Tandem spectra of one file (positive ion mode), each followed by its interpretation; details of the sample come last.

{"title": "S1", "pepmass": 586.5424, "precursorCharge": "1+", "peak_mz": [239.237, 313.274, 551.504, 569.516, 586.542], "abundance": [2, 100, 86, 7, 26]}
Fragments are those of a diacylglycerol. Mass fits DG 16:0_16:0, C35H68O5, as [M+NH4]+. Branching and the place of the chain on the backbone are not determined. It comes off at 7.8 min.
Peak assignments: m/z 586.542 C35H72NO5+ precursor | m/z 569.516 C35H69O5+ | m/z 551.504 C35H67O4+ | m/z 313.274 C19H37O3+

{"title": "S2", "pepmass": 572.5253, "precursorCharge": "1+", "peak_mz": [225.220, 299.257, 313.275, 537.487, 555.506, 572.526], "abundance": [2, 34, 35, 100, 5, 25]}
diacylglycerol; DG 15:0_16:0; C34H66O5; [M+NH4]+. It comes off at 7.6 min.
Peak assignments: m/z 572.526 C34H70NO5+ precursor | m/z 537.487 C34H65O4+ | m/z 313.275 C19H37O3+ | m/z 299.257 C18H35O3+

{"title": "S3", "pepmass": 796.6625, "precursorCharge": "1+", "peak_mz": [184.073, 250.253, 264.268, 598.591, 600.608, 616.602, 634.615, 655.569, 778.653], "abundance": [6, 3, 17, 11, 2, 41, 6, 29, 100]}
Likely formula C47H89NO8 ([M+H]+, ion C47H90NO8+). Likely class: Sphingolipids. It comes off at 7.7 min.
Peak assignments: m/z 778.653 C47H88NO7+ | m/z 634.615 C41H80NO3+ | m/z 616.602 C41H78NO2+ | m/z 598.591 C41H76NO+ | m/z 264.268 C18H34N+

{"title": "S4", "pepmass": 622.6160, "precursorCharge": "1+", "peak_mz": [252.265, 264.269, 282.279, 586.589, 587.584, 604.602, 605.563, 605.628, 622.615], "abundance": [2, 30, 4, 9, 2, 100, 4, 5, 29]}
Level 3: Cer 18:1;O2/22:0 | C40H79NO3 | [M+H]+. It comes off at 7.9 min.
Peak assignments: m/z 622.615 C40H80NO3+ precursor | m/z 604.602 C40H78NO2+ | m/z 282.279 C18H36NO+ | m/z 264.269 C18H34N+

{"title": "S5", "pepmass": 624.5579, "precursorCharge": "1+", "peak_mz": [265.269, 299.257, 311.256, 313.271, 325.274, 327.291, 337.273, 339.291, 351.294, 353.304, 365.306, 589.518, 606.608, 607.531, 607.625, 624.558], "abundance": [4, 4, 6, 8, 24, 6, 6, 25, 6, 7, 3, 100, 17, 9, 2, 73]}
DG 17:1_18:1, C38H70O5, [M+NH4]+; diacylglycerol by its class-specific fragments. Chain lengths come from the fragments; sn-positions and double-bond positions are open. It comes off at 7.8 min.
Peak assignments: m/z 624.558 C38H74NO5+ precursor | m/z 607.531 C38H71O5+ | m/z 589.518 C38H69O4+ | m/z 353.304 C22H41O3+ | m/z 339.291 C21H39O3+ | m/z 337.273 C21H37O3+ | m/z 325.274 C20H37O3+ | m/z 299.257 C18H35O3+

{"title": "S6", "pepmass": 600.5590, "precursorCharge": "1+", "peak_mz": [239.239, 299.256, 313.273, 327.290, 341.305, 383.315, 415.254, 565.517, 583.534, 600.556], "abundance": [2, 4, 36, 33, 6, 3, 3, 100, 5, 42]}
Level 3: DG 16:0_17:0 | C36H70O5 | [M+NH4]+. It comes off at 8.0 min.
Peak assignments: m/z 600.556 C36H74NO5+ precursor | m/z 565.517 C36H69O4+ | m/z 341.305 C21H41O3+ | m/z 327.290 C20H39O3+ | m/z 313.273 C19H37O3+

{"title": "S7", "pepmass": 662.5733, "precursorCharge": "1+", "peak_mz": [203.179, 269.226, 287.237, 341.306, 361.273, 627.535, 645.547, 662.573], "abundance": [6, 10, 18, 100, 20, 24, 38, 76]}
Lipid: DG 18:0_20:4 (C41H72O5, [M+NH4]+). It comes off at 8.1 min.
Peak assignments: m/z 662.573 C41H76NO5+ precursor | m/z 645.547 C41H73O5+ | m/z 627.535 C41H71O4+ | m/z 361.273 C23H37O3+ | m/z 341.306 C21H41O3+ | m/z 287.237 C20H31O+ | m/z 269.226 C20H29+ | m/z 203.179 C15H23+

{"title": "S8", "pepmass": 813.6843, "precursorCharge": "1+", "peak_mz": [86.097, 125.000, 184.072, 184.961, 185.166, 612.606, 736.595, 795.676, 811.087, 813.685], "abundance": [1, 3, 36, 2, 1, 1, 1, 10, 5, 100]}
SM 42:2;O2, C47H93N2O6P, [M+H]+; sphingomyelin by its class-specific fragments. Sum composition; the individual chains are not resolved. It comes off at 7.6 min.
Peak assignments: m/z 813.685 C47H94N2O6P+ precursor | m/z 795.676 C47H92N2O5P+ | m/z 184.072 C5H15NO4P+ | m/z 125.000 C2H6O4P+

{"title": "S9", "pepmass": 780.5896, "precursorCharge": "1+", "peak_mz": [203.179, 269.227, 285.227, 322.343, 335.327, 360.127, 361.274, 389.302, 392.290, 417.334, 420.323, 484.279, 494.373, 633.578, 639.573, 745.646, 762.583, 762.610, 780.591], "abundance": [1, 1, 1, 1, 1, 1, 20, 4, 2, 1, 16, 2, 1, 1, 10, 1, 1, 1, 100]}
Likely formula C45H82NO7P ([M+H]+, ion C45H83NO7P+). Likely class: Glycerophospholipids. It comes off at 7.8 min.
Peak assignments: m/z 780.591 C45H83NO7P+ precursor | m/z 639.573 C43H75O3+ | m/z 633.578 C41H77O4+ | m/z 420.323 C22H47NO4P+ | m/z 392.290 C20H43NO4P+ | m/z 361.274 C23H37O3+ | m/z 269.227 C20H29+ | m/z 203.179 C15H23+

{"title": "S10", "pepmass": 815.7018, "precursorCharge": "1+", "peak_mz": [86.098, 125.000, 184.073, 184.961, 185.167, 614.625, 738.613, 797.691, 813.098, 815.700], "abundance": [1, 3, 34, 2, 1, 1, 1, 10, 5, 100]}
SM 42:1;O2, C47H95N2O6P, [M+H]+; sphingomyelin by its class-specific fragments. Only the total of carbons and double bonds is known. It comes off at 8.1 min.
Peak assignments: m/z 815.700 C47H96N2O6P+ precursor | m/z 797.691 C47H94N2O5P+ | m/z 184.073 C5H15NO4P+ | m/z 125.000 C2H6O4P+

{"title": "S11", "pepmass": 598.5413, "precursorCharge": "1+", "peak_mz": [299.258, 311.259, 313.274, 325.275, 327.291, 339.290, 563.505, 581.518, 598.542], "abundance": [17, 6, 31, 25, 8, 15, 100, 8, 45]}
diacylglycerol; DG 33:1; C36H68O5; [M+NH4]+. Only the total of carbons and double bonds is known. It comes off at 7.7 min.
Peak assignments: m/z 598.542 C36H72NO5+ precursor | m/z 563.505 C36H67O4+ | m/z 339.290 C21H39O3+ | m/z 325.275 C20H37O3+ | m/z 313.274 C19H37O3+ | m/z 311.259 C19H35O3+ | m/z 299.258 C18H35O3+

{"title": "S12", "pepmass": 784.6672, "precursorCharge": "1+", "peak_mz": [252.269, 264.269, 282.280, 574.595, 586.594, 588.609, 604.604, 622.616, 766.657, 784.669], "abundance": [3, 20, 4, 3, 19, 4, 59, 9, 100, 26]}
Likely formula C46H89NO8 ([M+H]+, ion C46H90NO8+). Likely class: Sphingolipids. It comes off at 7.9 min.
Peak assignments: m/z 784.669 C46H90NO8+ precursor | m/z 766.657 C46H88NO7+ | m/z 622.616 C40H80NO3+ | m/z 604.604 C40H78NO2+ | m/z 588.609 C40H78NO+ | m/z 586.594 C40H76NO+ | m/z 282.280 C18H36NO+ | m/z 264.269 C18H34N+

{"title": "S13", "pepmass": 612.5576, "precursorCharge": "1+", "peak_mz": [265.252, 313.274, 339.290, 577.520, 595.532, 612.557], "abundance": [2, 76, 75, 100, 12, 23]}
diacylglycerol; DG 16:0_18:1; C37H70O5; [M+NH4]+. Double-bond positions are not determined. It comes off at 7.9 min.
Peak assignments: m/z 612.557 C37H74NO5+ precursor | m/z 595.532 C37H71O5+ | m/z 577.520 C37H69O4+ | m/z 339.290 C21H39O3+ | m/z 313.274 C19H37O3+

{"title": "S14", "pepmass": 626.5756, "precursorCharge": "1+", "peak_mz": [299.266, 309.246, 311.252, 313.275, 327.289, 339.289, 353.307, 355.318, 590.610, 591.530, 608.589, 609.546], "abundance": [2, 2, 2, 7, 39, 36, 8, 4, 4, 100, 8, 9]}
Head-group and chain ions give diacylglycerol: DG 17:0_18:1, C38H72O5, [M+NH4]+. Double-bond positions are not determined. It comes off at 8.1 min.
Peak assignments: m/z 609.546 C38H73O5+ | m/z 353.307 C22H41O3+ | m/z 339.289 C21H39O3+ | m/z 327.289 C20H39O3+ | m/z 313.275 C19H37O3+

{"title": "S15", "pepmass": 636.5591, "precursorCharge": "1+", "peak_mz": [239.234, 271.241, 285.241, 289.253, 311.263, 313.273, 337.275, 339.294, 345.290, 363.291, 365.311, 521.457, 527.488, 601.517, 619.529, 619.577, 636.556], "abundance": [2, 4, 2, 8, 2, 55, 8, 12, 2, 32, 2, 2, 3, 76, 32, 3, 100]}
DG 16:0_20:3, C39H70O5, [M+NH4]+; diacylglycerol by its class-specific fragments. Double-bond positions are not determined. It comes off at 7.8 min.
Peak assignments: m/z 636.556 C39H74NO5+ precursor | m/z 619.529 C39H71O5+ | m/z 601.517 C39H69O4+ | m/z 363.291 C23H39O3+ | m/z 337.275 C21H37O3+ | m/z 313.273 C19H37O3+ | m/z 289.253 C20H33O+ | m/z 271.241 C20H31+

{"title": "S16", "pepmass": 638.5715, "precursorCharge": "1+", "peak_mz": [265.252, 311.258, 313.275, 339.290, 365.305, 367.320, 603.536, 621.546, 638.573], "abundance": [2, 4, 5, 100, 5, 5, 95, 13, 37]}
Lipid: DG 18:1_18:1 (C39H72O5, [M+NH4]+). It comes off at 8.0 min.
Peak assignments: m/z 638.573 C39H76NO5+ precursor | m/z 621.546 C39H73O5+ | m/z 603.536 C39H71O4+ | m/z 367.320 C23H43O3+ | m/z 365.305 C23H41O3+ | m/z 339.290 C21H39O3+ | m/z 313.275 C19H37O3+ | m/z 311.258 C19H35O3+

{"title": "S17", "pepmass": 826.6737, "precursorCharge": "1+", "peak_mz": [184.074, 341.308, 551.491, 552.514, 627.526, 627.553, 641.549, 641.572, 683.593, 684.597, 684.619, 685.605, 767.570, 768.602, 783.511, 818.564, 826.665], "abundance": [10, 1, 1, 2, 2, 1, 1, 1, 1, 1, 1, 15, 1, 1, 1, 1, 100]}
ether phosphatidylcholine; PC O-40:3; C48H92NO7P; [M+H]+. Sum composition; the individual chains are not resolved. It comes off at 7.8 min.
Peak assignments: m/z 826.665 C48H93NO7P+ precursor | m/z 184.074 C5H15NO4P+

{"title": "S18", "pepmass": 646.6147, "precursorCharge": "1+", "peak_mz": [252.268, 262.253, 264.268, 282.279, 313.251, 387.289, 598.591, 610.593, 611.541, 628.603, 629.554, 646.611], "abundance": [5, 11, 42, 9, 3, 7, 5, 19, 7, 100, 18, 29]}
Fragments are those of a ceramide. Mass fits Cer 18:1;O2/24:2, C42H79NO3, as [M+H]+. Double-bond positions are not determined. It comes off at 8.1 min.
Peak assignments: m/z 646.611 C42H80NO3+ precursor | m/z 628.603 C42H78NO2+ | m/z 610.593 C42H76NO+ | m/z 598.591 C41H76NO+ | m/z 282.279 C18H36NO+ | m/z 264.268 C18H34N+ | m/z 262.253 C18H32N+ | m/z 252.268 C17H34N+

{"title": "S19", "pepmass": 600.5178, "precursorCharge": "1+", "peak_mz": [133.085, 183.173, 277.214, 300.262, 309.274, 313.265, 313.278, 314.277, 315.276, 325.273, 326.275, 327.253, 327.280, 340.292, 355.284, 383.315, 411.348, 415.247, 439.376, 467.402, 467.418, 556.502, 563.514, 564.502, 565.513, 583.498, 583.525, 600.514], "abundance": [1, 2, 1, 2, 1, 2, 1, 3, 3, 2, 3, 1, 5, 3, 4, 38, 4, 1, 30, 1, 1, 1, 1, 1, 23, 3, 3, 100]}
Level 3: TG 32:0 | C35H66O6 | [M+NH4]+. It comes off at 7.7 min.
Peak assignments: m/z 600.514 C35H70NO6+ precursor | m/z 439.376 C27H51O4+ | m/z 411.348 C25H47O4+ | m/z 383.315 C23H43O4+ | m/z 355.284 C21H39O4+ | m/z 325.273 C20H37O3+

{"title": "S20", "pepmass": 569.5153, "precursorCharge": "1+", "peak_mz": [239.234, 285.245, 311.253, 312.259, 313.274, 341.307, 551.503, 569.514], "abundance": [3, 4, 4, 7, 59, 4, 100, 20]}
Ion formula probably C35H69O5+. It comes off at 7.9 min.
Peak assignments: m/z 569.514 C35H69O5+ precursor | m/z 551.503 C35H67O4+ | m/z 313.274 C19H37O3+

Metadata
Organism: Mus musculus
Run details: treatment: adipocyte conditioned medium, BSA; genotype: RAGE knockout; material: macrophages; method: QTOF positive mode
Data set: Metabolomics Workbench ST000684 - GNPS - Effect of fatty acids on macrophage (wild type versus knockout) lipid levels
Tags: Metabolomics Workbench, ST000684, MS analysis
